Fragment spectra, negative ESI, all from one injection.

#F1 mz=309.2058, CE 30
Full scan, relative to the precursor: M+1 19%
111.081; 29 C7H11O-
119.086; 6 C9H11-
137.097; 14 C9H13O-
169.123; 6 C10H17O2-
171.102; 29 C9H15O3-
185.118; 9 C10H17O3-
197.118; 100 C11H17O3-
198.121; 7
209.154; 25 C13H21O2-
211.133; 15 C12H19O3-
223.170; 9 C14H23O2-
225.149; 11 C13H21O3-
233.154; 6 C15H21O2-
251.164; 16 C15H23O3-
263.200; 8 C17H27O2-
273.185; 8 C18H25O2-
291.196; 40 C18H27O3-
309.206; 76 C18H29O4- (precursor)
Result: Composition C18H29O4-; not identified further. It comes off at 253 s.

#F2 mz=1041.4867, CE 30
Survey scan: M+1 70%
110.947; 2
113.024; 5 C5H5O3-
116.928; 4
143.034; 1
157.014; 1
205.071; 3
247.081; 2
471.345; 1
629.367; 2
893.486; 2
937.476; 2
941.505; 2
942.510; 3
943.514; 2
955.484; 4
997.496; 100 C50H77O20-
998.499; 32
1005.408; 2
Result: Likely formula C51H78O22 ([M-H]-, ion C51H77O22-). It comes off at 263 s.

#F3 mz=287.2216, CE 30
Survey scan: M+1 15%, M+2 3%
59.014; 4 C2H3O2-
75.009; 1
211.206; 1 C14H27O-
225.184; 1 C14H25O2-
227.128; 1
239.201; 3 C15H27O2-
241.216; 19 C15H29O2-
242.220; 2
243.102; 1
269.211; 1
287.221; 100 C16H31O4- (precursor)
Result: Composition C16H31O4-; not identified further. Likely class: Fatty Acyls. It comes off at 260 s.

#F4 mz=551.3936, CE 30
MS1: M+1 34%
59.014; 46 C2H3O2-
61.988; 4
71.014; 3
73.029; 11 C3H5O2-
89.024; 6 C3H5O3-
96.960; 2
101.024; 3
113.024; 3
123.081; 7 C8H11O-
127.112; 3
141.092; 16 C8H13O2-
291.232; 11 C19H31O2-
323.184; 5
403.321; 3
405.335; 3
433.331; 100 C27H45O4-
434.334; 18
491.371; 6 C30H51O5-
Result: Level 4: C32H55O7-. It comes off at 255 s.

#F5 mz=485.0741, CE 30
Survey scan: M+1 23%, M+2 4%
53.898; 4
96.960; 16 HO4S-
241.001; 26 C6H9O8S-
242.004; 1
377.017; 100 C13H13O11S-
378.020; 8
485.074; 91 C20H21O12S- (precursor)
Result: Likely formula C20H22O12S ([M-H]-, ion C20H21O12S-). It comes off at 258 s.

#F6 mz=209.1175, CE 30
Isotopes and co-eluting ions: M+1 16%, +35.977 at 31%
55.019; 2 C3H3O-
57.034; 1 C3H5O-
78.959; 2
81.034; 2 C5H5O-
83.014; 19 C4H3O2-
83.050; 2 C5H7O-
97.066; 1 C6H9O-
121.029; 8 C7H5O2-
125.097; 14 C8H13O-
126.100; 1
135.081; 1 C9H11O-
153.032; 1
163.112; 7 C11H15O-
165.128; 5 C11H17O-
167.107; 1 C10H15O2-
181.123; 2 C11H17O2-
191.107; 8 C12H15O2-
209.117; 100 C12H17O3- (precursor)
Result: Composition C12H17O3-; not identified further. It comes off at 255 s.

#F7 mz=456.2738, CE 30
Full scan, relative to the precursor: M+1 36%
58.030; 4 C2H4NO-
59.014; 4 C2H3O2-
91.055; 11 C7H7-
96.960; 2
147.045; 14 C9H7O2-
164.071; 63 C9H10NO2-
164.895; 2
165.055; 2
165.075; 4
180.066; 11 C9H10NO3-
275.199; 2
293.210; 2
315.192; 2
336.234; 2
354.240; 1
425.305; 2
438.261; 5
456.272; 100 C27H38NO5- (precursor)
Result: Likely formula C27H39NO5 ([M-H]-, ion C27H38NO5-). Likely class: Carboxylic acids and derivatives. It comes off at 266 s.

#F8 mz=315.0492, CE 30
59.014; 5 C2H3O2-
113.097; 6
183.138; 23
185.118; 23
199.133; 9
295.228; 7
297.242; 21
300.026; 100 C15H8O7-•
301.029; 9
315.050; 80 C16H11O7- (precursor)
Result: Composition C16H11O7-; not identified further. It comes off at 268 s.

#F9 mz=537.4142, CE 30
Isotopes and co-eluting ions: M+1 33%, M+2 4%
59.014; 100 C2H3O2-
60.017; 1
96.960; 1
153.019; 4
183.138; 4 C11H19O2-
227.128; 3
309.206; 1
327.216; 4 C18H31O5-
479.254; 2
519.341; 1
Result: Precursor ion composition C32H57O6-; no structure assigned. It comes off at 263 s.

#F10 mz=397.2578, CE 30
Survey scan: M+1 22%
59.014; 11 C2H3O2-
61.988; 28
111.045; 13 C6H7O2-
141.092; 14 C8H13O2-
153.128; 49 C10H17O-
179.107; 28 C11H15O2-
197.118; 29 C11H17O3-
199.133; 87 C11H19O3-
229.144; 21 C12H21O4-
255.159; 72 C14H23O4-
267.196; 100 C16H27O3-
268.199; 10
269.044; 10
281.175; 10 C16H25O4-
293.175; 26 C17H25O4-
311.185; 38 C17H27O5-
379.248; 23 C22H35O5-
397.258; 31 C22H37O6- (precursor)
Result: Composition C22H37O6-; not identified further. It comes off at 256 s.

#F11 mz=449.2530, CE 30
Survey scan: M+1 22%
59.014; 2
93.034; 2
116.928; 2
117.019; 2
135.045; 1
137.024; 14 C7H5O3-
156.895; 1
161.024; 100 C9H5O3-
162.027; 6
174.016; 3
179.035; 2
287.222; 13 C16H31O4-
288.226; 2
361.201; 2
431.241; 4 C25H35O6-
449.253; 62 C25H37O7- (precursor)
Result: Likely formula C25H38O7 ([M-H]-, ion C25H37O7-). Likely class: Cinnamic acids and derivatives. It comes off at 252 s.

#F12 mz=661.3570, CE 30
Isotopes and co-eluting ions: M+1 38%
71.014; 1 C3H3O2-
75.008; 6 C2H3O3-
85.029; 6 C4H5O2-
95.014; 1
99.008; 1 C4H3O3-
113.024; 9 C5H5O3-
116.011; 3
157.014; 2 C6H5O5-
175.024; 1 C6H7O6-
437.304; 2 C29H41O3-
439.320; 1 C29H43O3-
483.311; 1 C30H43O5-
485.325; 11 C30H45O5-
486.329; 2
585.340; 1 C34H49O8-
599.357; 2
643.345; 1
661.356; 100 C36H53O11- (precursor)
Result: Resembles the [M-H]- spectrum of Olean-12-en-28-oic acid, 3-(beta-D-glucopyranuronosyloxy)-23-hydroxy-, (3beta,5xi,9xi,18xi)- (CC1(C)CCC2(C(=O)O)CCC3(C)C(=CCC4C5(C)CCC(OC6OC(C(=O)O)C(O)C(O)C6O)C(C)(CO)C5CCC43C)C2C1, m/z 647.3801); the precursor differs by +O -H2. Likely C36H54O11, observed as [M-H]-. Reads as CH2 oxidized to a carbonyl. The formula is firmer than the structure. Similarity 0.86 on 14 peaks. It comes off at 257 s.

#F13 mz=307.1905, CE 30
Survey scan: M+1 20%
59.014; 5 C2H3O2-
83.014; 4 C4H3O2-
97.065; 6 C6H9O-
123.045; 4 C7H7O2-
125.097; 13 C8H13O-
137.097; 10 C9H13O-
163.112; 11 C11H15O-
185.118; 21 C10H17O3-
191.143; 16 C13H19O-
207.102; 6 C12H15O3-
209.118; 36 C12H17O3-
225.112; 12 C12H17O4-
245.190; 42 C17H25O-
246.193; 4
271.169; 5 C18H23O2-
289.180; 100 C18H25O3-
290.183; 11
307.190; 79 C18H27O4- (precursor)
Result: Composition C18H27O4-; not identified further. It comes off at 254 s.

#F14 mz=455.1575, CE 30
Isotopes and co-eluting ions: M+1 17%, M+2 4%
59.014; 3 C2H3O2-
71.014; 1 C3H3O2-
89.024; 3 C3H5O3-
96.960; 10 HO4S-
99.008; 7 C4H3O3-
101.024; 2 C4H5O3-
113.024; 1 C5H5O3-
119.035; 2 C4H7O4-
162.893; 2
164.071; 3
195.138; 1 C12H19O2-
213.149; 1 C12H21O3-
241.001; 1 C6H9O8S-
256.997; 1
375.201; 18 C18H31O8-
376.205; 2
438.263; 1
455.157; 100 C18H31O11S- (precursor)
Result: Likely formula C18H32O11S ([M-H]-, ion C18H31O11S-). Likely class: Fatty Acyls. It comes off at 253 s.

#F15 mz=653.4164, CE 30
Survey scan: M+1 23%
71.014; 1 C3H3O2-
75.008; 16 C2H3O3-
76.012; 1
85.029; 11 C4H5O2-
86.032; 2
95.013; 1 C5H3O2-
99.008; 1 C4H3O3-
101.060; 1 C5H9O2-
113.024; 9 C5H5O3-
114.027; 1
139.112; 1 C9H15O-
157.014; 1 C6H5O5-
175.024; 1
183.138; 1 C11H19O2-
592.394; 1
634.402; 2
635.405; 2 C36H60O7P-
653.416; 100 C36H62O8P- (precursor)
Result: Formula C36H63O8P ([M-H]-), rings plus double bonds: 6. No structure assigned. It comes off at 256 s.

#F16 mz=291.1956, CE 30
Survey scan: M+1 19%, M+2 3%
59.014; 1 C2H3O2-
71.050; 10 C4H7O-
83.050; 1 C5H7O-
97.065; 3 C6H9O-
121.102; 4 C9H13-
125.097; 2 C8H13O-
165.128; 1 C11H17O-
181.123; 1 C11H17O2-
185.118; 5 C10H17O3-
195.138; 1 C12H19O2-
197.118; 1 C11H17O3-
207.139; 2 C13H19O2-
209.118; 1 C12H17O3-
219.138; 2 C14H19O2-
235.170; 3 C15H23O2-
247.206; 2 C17H27O-
273.185; 3 C18H25O2-
291.195; 100 C18H27O3- (precursor)
Result: Composition C18H27O3-; not identified further. Likely class: Fatty Acyls. It comes off at 268 s.

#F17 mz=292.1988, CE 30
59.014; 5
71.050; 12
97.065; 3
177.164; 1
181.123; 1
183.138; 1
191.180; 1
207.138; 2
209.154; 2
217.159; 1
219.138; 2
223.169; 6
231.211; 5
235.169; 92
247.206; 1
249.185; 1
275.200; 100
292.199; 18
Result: Unassigned. It comes off at 266 s.

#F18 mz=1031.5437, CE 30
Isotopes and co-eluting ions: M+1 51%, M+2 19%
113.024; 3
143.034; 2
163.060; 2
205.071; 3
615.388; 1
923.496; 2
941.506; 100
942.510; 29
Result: No annotation. It comes off at 260 s.

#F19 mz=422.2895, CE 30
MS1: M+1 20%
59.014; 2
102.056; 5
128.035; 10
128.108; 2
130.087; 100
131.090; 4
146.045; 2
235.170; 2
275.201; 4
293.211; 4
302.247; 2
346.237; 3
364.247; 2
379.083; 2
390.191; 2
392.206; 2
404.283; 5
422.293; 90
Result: No confident match or formula. It comes off at 262 s.

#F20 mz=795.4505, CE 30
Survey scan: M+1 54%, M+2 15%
85.029; 3 C4H5O2-
89.024; 2 C3H5O3-
95.014; 1 C5H3O2-
99.008; 2 C4H3O3-
101.024; 3 C4H5O3-
113.024; 4 C5H5O3-
119.035; 2 C4H7O4-
139.003; 1
157.014; 1 C6H5O5-
161.045; 1 C6H9O5-
457.367; 1 C30H49O3-
615.388; 1 C36H55O8-
795.450; 100 C42H67O14- (precursor)
Result: Composition C42H67O14-; not identified further. Likely class: Prenol lipids. It comes off at 269 s.

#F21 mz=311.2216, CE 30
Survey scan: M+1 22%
71.050; 1 C4H7O-
109.102; 1 C8H13-
139.112; 1 C9H15O-
153.128; 1 C10H17O-
155.107; 2 C9H15O2-
171.102; 3 C9H15O3-
185.118; 2 C10H17O3-
201.112; 2 C10H17O4-
207.175; 1 C14H23O-
209.119; 1
210.120; 1
211.134; 1 C12H19O3-
221.153; 1 C14H21O2-
222.157; 2
223.161; 1
292.199; 2
293.210; 3 C18H29O3-
311.221; 100 C18H31O4- (precursor)
Result: Composition C18H31O4-; not identified further. It comes off at 265 s.

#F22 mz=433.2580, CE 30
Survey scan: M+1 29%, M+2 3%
59.014; 4
119.050; 7 C8H7O-
121.029; 2
145.029; 100 C9H5O2-
146.032; 6
152.995; 3
163.039; 22 C9H7O3-
164.043; 1
269.211; 2
287.222; 11 C16H31O4-
415.248; 2
433.258; 53 C25H37O6- (precursor)
Result: Likely formula C25H38O6 ([M-H]-, ion C25H37O6-). It comes off at 257 s.
Possible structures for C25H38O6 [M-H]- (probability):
  O=C(O)CCCCCCCC(O)CCCCCCCOC(=O)C=Cc1ccc(O)cc1 (in silico): 0.04
  O=C(O)CCCCCCCCC(O)CCCCCCOC(=O)C=Cc1ccc(O)cc1 (in silico): 0.04
  O=C(O)CCCCCCCCC(CCCCCCO)OC(=O)C=Cc1ccc(O)cc1 (in silico): 0.03
  not listed: 0.89

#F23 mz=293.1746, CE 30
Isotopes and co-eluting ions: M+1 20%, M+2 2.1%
59.014; 1
96.960; 8
122.037; 1
136.053; 1
213.148; 1 C12H21O3-
220.146; 1
221.153; 2 C14H21O2-
231.174; 1 C16H23O-
235.170; 1
236.104; 2
249.158; 1
249.185; 28 C16H25O2-
250.188; 4
275.164; 16 C17H23O3-
275.200; 2
276.168; 2
293.175; 100 C17H25O4- (precursor)
Result: Composition C17H25O4-; not identified further. It comes off at 258 s.

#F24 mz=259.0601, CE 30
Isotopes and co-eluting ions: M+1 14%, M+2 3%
59.014; 2
86.025; 1
93.034; 29 C6H5O-
94.038; 1
109.029; 15 C6H5O2-
121.029; 6 C7H5O2-
135.008; 9
153.019; 71 C7H5O4-
154.022; 3
165.019; 10 C8H5O4-
171.092; 1
196.177; 1
213.186; 1
215.075; 2
240.167; 3
241.050; 19 C14H9O4-
242.054; 2
259.060; 100 C14H11O5- (precursor)
Result: Likely formula C14H12O5 ([M-H]-, ion C14H11O5-). It comes off at 254 s.

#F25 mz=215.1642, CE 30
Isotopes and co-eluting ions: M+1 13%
59.014; 100 C2H3O2-
60.017; 1
125.097; 1
153.092; 1
197.081; 3
215.164; 25 C12H23O3- (precursor)
Result: Composition C12H23O3-; not identified further. It comes off at 267 s.

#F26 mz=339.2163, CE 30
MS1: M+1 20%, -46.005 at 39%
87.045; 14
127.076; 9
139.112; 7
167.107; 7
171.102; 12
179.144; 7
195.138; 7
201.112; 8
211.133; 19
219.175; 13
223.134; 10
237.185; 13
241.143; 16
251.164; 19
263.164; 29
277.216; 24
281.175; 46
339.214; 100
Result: No confident match or formula. It comes off at 255 s.

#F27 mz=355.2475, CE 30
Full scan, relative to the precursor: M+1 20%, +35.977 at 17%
59.014; 70 C2H3O2-
85.029; 9 C4H5O2-
171.102; 4 C9H15O3-
183.138; 7 C11H19O2-
185.118; 8 C10H17O3-
191.019; 1
209.029; 4
223.061; 1
277.216; 11 C18H29O2-
278.219; 2
293.211; 1
294.215; 1
295.227; 100 C18H31O3-
296.230; 13
309.315; 6
313.237; 54 C18H33O4-
314.240; 6
355.247; 35 C20H35O5- (precursor)
Result: Composition C20H35O5-; not identified further. It comes off at 271 s.

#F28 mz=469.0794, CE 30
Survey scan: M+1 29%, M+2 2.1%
59.014; 1
73.029; 1
80.965; 1
85.029; 1
89.024; 1
96.960; 52 HO4S-
137.024; 1
138.970; 1
152.986; 2
156.895; 1
166.965; 1
180.980; 1
222.990; 1
227.071; 2
241.001; 67 C6H9O8S-
242.005; 3
469.079; 100 C20H21O11S- (precursor)
Result: Likely formula C20H22O11S ([M-H]-, ion C20H21O11S-). It comes off at 256 s.

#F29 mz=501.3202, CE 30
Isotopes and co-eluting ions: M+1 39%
59.014; 1 C2H3O2-
75.008; 1 C2H3O3-
96.960; 1
111.008; 1 C5H3O3-
299.055; 1
421.242; 5
421.311; 2 C29H41O2-
422.244; 1
425.305; 3 C28H41O3-
437.304; 5 C29H41O3-
438.305; 1
439.321; 4 C29H43O3-
440.323; 1
455.193; 1
455.315; 2 C29H43O4-
483.310; 13 C30H43O5-
484.313; 2
501.320; 100 C30H45O6- (precursor)
Result: Composition C30H45O6-; not identified further. Likely class: Prenol lipids. It comes off at 267 s.

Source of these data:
Source: Medicago sativa (alfalfa silage)
Acquired on: Thermo Orbitrap Exploris 120
Treatment: Lactiplantibacillus plantarum BX62 inoculation
Material: alfalfa silage
Method: negative mode
This injection: sample source: BX62 Silage; chromatography: Reversed phase; Phenomenex Kinetex HILIC (50 x 2.1 mm, 2.6 μm); factor: BX62 inoculation
Study: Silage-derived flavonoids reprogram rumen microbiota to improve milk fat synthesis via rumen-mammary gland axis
